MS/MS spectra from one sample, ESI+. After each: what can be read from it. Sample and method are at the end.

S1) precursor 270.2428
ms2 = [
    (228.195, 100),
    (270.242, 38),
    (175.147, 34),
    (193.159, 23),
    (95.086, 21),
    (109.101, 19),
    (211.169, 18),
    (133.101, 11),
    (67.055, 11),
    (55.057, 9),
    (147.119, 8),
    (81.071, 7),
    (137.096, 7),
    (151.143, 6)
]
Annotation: The ion is C16H32NO2+. Estimated probability 0.98. RT 3.4 min.

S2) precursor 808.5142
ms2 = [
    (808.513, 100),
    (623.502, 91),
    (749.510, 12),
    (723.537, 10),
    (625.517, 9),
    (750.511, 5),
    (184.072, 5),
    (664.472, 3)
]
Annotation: Lipid: PS 38:6 (C44H74NO10P, [M+H]+). Sum composition; the individual chains are not resolved. RT 5.3 min.

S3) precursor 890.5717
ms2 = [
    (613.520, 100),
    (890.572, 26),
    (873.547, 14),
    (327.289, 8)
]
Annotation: Fragments are those of a phosphatidylinositol. Mass fits PI 37:4, C46H81O13P, as [M+NH4]+. RT 5.6 min.

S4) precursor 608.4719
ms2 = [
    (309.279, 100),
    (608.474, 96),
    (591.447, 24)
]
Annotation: Main product ions: 591.447 C32H63O9+, 309.279 C20H37O2+. Ion C32H66NO9+, likely [M+NH4]+ of C32H62O9; structure open. Class: Fatty Acyls. Estimated probability 1.00. RT 3.0 min.
Structure candidates for C32H62O9 [M+NH4]+, most likely first: 0.16 CCCCCCCCC=CCCCCCCCC(=O)OCCOCCOCCOCCOCCOCCOCCO (in silico); 0.84 none of these

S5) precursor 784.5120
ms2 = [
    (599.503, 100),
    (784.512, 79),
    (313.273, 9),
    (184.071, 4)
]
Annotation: Lipid: PS 36:4 (C42H74NO10P, [M+H]+). RT 5.4 min.

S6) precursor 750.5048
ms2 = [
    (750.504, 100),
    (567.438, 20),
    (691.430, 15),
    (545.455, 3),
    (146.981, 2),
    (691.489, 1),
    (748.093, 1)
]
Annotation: Ion C40H74NNaO8P+, likely [M+Na]+ of C40H74NO8P; structure open. Class: Glycerophospholipids. Estimated probability 0.98. RT 5.5 min.

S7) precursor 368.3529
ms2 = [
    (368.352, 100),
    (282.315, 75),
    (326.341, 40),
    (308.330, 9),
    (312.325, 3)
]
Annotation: The ion is C23H46NO2+. Estimated probability 0.98. RT 5.6 min.

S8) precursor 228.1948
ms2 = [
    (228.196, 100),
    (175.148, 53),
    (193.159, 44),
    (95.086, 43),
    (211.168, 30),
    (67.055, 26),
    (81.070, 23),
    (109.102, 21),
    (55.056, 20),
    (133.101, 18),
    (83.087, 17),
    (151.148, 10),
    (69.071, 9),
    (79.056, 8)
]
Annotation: Fragments: 193.159 C13H21O+, 175.148 C13H19+. The ion is C13H26NO2+. Class: Fatty Acyls. Estimated probability 1.00. RT 3.0 min.

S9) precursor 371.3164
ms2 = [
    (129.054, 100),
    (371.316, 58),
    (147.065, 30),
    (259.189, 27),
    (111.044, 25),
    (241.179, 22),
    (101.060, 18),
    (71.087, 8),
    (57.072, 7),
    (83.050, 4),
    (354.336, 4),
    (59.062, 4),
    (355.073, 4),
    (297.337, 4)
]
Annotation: Ion C22H43O4+, likely [M+H]+ of C22H42O4; structure open. Class: Fatty Acyls. Estimated probability 0.99. RT 4.2 min.
Structure candidates for C22H42O4 [M+H]+, most likely first: 0.30 Di(2-ethylhexyl) adipate, CCCCC(CC)COC(=O)CCCCC(=O)OCC(CC)CCCC; 0.12 Dioctyl adipate, CCCCCCCCOC(=O)CCCCC(=O)OCCCCCCCC; 0.04 bis(6-methylheptyl) hexanedioate, CC(C)CCCCCOC(=O)CCCCC(=O)OCCCCCC(C)C; 0.54 none of these

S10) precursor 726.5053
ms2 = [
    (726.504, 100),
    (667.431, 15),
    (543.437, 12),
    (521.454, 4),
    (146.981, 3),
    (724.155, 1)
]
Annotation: [M+Na]+ of PC 30:1, C38H74NO8P. Estimated probability 0.98. RT 5.5 min.

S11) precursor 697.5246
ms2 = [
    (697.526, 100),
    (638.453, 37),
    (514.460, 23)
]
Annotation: [M+Na]+ of SM 32:1;O2, C37H75N2O6P. Estimated probability 0.97. RT 5.1 min.

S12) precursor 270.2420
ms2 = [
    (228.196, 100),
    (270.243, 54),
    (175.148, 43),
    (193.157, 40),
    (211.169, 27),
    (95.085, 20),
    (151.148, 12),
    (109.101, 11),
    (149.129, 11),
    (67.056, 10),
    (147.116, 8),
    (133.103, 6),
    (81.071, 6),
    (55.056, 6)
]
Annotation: The ion is C16H32NO2+. Estimated probability 0.98. RT 3.0 min.

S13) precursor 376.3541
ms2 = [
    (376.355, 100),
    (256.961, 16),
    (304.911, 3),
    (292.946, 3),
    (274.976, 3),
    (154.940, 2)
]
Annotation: No confident match or formula. RT 5.6 min.

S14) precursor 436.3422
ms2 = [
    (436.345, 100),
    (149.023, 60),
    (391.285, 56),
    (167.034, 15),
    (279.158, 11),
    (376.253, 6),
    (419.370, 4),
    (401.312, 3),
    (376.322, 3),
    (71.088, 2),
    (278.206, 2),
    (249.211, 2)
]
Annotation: Not annotated. RT 4.0 min.

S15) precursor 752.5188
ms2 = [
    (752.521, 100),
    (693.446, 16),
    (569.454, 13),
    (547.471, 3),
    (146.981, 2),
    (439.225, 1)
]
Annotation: Ion C40H76NNaO8P+, likely [M+Na]+ of C40H76NO8P; structure open. Class: Glycerophospholipids. Estimated probability 0.98. RT 5.6 min.

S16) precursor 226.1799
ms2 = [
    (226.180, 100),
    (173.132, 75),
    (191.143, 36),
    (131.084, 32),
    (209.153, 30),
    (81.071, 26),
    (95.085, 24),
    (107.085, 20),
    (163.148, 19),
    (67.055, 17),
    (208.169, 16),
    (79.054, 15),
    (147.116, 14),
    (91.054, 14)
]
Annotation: Main product ions: 209.153 C13H21O2+, 191.143 C13H19O+, 173.132 C13H17+, 131.084 C10H11+. The ion is C13H24NO2+. Estimated probability 1.00. RT 3.1 min.

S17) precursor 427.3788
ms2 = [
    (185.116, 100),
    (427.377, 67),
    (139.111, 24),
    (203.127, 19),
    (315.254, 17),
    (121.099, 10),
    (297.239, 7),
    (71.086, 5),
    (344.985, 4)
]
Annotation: Level 3: related to the [M+H]+ ion of Di(2-ethylhexyl) adipate, CCCCC(CC)COC(=O)CCCCC(=O)OCC(CC)CCCC, with +C4H8 (+56.0626 Da). Formula C26H50O4, [M+H]+. The link is tentative. RT 5.5 min.

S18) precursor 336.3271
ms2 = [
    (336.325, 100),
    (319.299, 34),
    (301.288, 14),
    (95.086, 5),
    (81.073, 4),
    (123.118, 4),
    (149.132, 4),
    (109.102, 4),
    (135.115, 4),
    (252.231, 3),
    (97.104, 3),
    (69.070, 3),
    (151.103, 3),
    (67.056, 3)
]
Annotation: Peaks explained: 319.299 C22H39O+, 301.288 C22H37+, 123.118 C9H15+, 95.086 C7H11+. The ion is C22H42NO+. Estimated probability 0.97. RT 3.9 min.

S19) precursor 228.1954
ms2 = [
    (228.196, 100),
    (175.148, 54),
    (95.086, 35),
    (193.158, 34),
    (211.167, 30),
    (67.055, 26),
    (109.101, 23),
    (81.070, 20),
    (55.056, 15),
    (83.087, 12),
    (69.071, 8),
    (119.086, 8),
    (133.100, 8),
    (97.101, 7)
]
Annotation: Assigned ions: 193.158 C13H21O+, 175.148 C13H19+, 109.101 C8H13+, 95.086 C7H11+, 81.070 C6H9+, 67.055 C5H7+. The ion is C13H26NO2+. Class: Fatty Acyls. Estimated probability 1.00. RT 3.3 min.

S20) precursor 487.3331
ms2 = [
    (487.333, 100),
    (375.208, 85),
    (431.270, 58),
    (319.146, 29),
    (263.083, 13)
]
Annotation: Ion C30H48O3P+, likely [M+H]+ of C30H47O3P; structure open. Class: Benzene and substituted derivatives. Estimated probability 0.98. RT 5.0 min.
Structure candidates for C30H47O3P [M+H]+, most likely first: 0.08 CCP(=O)(Oc1ccc(C(C)(C)C)cc1C(C)(C)C)Oc1ccc(C(C)(C)C)cc1C(C)(C)C (in silico); 0.06 bis(2,4-ditert-butyl-6-methylphenyl) hydrogen phosphite, Cc1cc(C(C)(C)C)cc(C(C)(C)C)c1OP(O)Oc1c(C)cc(C(C)(C)C)cc1C(C)(C)C; 0.04 bis(2,4-ditert-butylphenyl) ethyl phosphite, CCOP(Oc1ccc(C(C)(C)C)cc1C(C)(C)C)Oc1ccc(C(C)(C)C)cc1C(C)(C)C; 0.04 bis(2,6-ditert-butyl-4-methylphenyl) hydrogen phosphite, Cc1cc(C(C)(C)C)c(OP(O)Oc2c(C(C)(C)C)cc(C)cc2C(C)(C)C)c(C(C)(C)C)c1; 0.78 none of these

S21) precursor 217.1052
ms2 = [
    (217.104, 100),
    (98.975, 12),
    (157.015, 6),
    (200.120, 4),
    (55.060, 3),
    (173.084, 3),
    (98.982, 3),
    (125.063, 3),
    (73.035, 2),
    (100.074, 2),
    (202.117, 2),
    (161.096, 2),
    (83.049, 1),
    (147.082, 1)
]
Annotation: Not annotated. RT 5.2 min.

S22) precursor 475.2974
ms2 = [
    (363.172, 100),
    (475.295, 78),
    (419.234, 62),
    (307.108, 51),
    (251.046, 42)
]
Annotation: Assigned ions: 419.234 C24H36O4P+, 363.172 C20H28O4P+. Ion C28H44O4P+, likely [M+H]+ of C28H43O4P; structure open. Class: Organic phosphoric acids and derivatives. Estimated probability 0.99. RT 5.7 min.
Structure candidates for C28H43O4P [M+H]+, most likely first: 0.36 bis(2,4-ditert-butylphenyl) hydrogen phosphate, CC(C)(C)c1ccc(OP(=O)(O)Oc2ccc(C(C)(C)C)cc2C(C)(C)C)c(C(C)(C)C)c1; 0.64 none of these

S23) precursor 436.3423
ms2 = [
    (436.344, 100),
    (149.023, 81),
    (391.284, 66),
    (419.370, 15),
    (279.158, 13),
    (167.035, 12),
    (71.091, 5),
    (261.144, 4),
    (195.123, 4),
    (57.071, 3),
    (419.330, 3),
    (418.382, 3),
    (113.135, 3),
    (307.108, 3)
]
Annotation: Ion C26H46NO4+, likely [M+NH4]+ of C26H42O4; structure open. Class: Benzene and substituted derivatives. Estimated probability 0.93. RT 3.5 min.

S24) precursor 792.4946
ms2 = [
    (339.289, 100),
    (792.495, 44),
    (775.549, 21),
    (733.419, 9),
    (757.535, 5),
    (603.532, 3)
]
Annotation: Unassigned. RT 5.6 min.

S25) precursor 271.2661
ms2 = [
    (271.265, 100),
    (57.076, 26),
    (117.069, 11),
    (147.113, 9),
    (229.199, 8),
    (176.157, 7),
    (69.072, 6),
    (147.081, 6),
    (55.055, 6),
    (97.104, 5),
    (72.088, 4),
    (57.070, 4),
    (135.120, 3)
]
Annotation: No annotation. RT 3.2 min.

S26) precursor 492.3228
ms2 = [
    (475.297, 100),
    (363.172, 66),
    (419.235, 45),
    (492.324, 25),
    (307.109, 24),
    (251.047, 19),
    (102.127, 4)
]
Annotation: Ion C28H47NO4P+, likely [M+NH4]+ of C28H43O4P; structure open. Class: Organic phosphoric acids and derivatives. Estimated probability 0.94. RT 5.7 min.
Structure candidates for C28H43O4P [M+NH4]+, most likely first: 0.43 bis(2,4-ditert-butylphenyl) hydrogen phosphate, CC(C)(C)c1ccc(OP(=O)(O)Oc2ccc(C(C)(C)C)cc2C(C)(C)C)c(C(C)(C)C)c1; 0.57 none of these

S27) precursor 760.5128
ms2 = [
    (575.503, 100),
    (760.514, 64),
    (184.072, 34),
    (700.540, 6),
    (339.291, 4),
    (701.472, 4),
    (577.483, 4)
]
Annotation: phosphatidylserine; PS 34:2; C40H74NO10P; [M+H]+. RT 5.4 min.

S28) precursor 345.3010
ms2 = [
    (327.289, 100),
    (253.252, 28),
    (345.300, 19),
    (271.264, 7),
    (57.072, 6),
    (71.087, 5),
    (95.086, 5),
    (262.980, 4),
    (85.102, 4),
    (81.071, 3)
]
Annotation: Peaks explained: 327.289 C20H39O3+, 271.264 C17H35O2+, 253.252 C17H33O+, 95.086 C7H11+. The ion is C20H41O4+. Class: Glycerolipids. Estimated probability 1.00. RT 3.1 min.

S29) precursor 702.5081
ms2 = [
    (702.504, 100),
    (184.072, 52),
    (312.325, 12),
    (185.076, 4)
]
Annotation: Lipid: PC 30:2 (C38H72NO8P, [M+H]+). RT 5.3 min.

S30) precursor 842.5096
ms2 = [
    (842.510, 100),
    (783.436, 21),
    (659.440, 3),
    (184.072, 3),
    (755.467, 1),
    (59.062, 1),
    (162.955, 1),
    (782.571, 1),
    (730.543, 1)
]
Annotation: Unassigned. RT 5.7 min.

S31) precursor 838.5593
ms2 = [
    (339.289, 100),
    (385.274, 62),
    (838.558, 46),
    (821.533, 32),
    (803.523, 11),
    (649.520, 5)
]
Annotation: Best ion formula, uncertain: C46H81NO10P+. RT 5.1 min.

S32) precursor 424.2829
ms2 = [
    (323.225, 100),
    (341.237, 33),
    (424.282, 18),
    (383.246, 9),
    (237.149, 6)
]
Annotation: Not annotated. RT 3.2 min.

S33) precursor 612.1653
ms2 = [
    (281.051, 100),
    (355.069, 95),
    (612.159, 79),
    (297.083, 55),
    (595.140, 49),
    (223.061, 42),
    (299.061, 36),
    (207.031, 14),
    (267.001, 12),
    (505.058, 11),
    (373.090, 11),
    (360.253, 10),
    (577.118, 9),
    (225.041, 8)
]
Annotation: Unknown. RT 5.3 min.

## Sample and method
Organism or sample type: Homo sapiens
Run details: medium: delipidated serum DMEM; treatment: oleic acid; dose: 200 uM; strain: Huh7 Lok cell line; time: 24 h; material: cells; genotype: GCKR knockdown; method: QTOF positive mode
Dataset: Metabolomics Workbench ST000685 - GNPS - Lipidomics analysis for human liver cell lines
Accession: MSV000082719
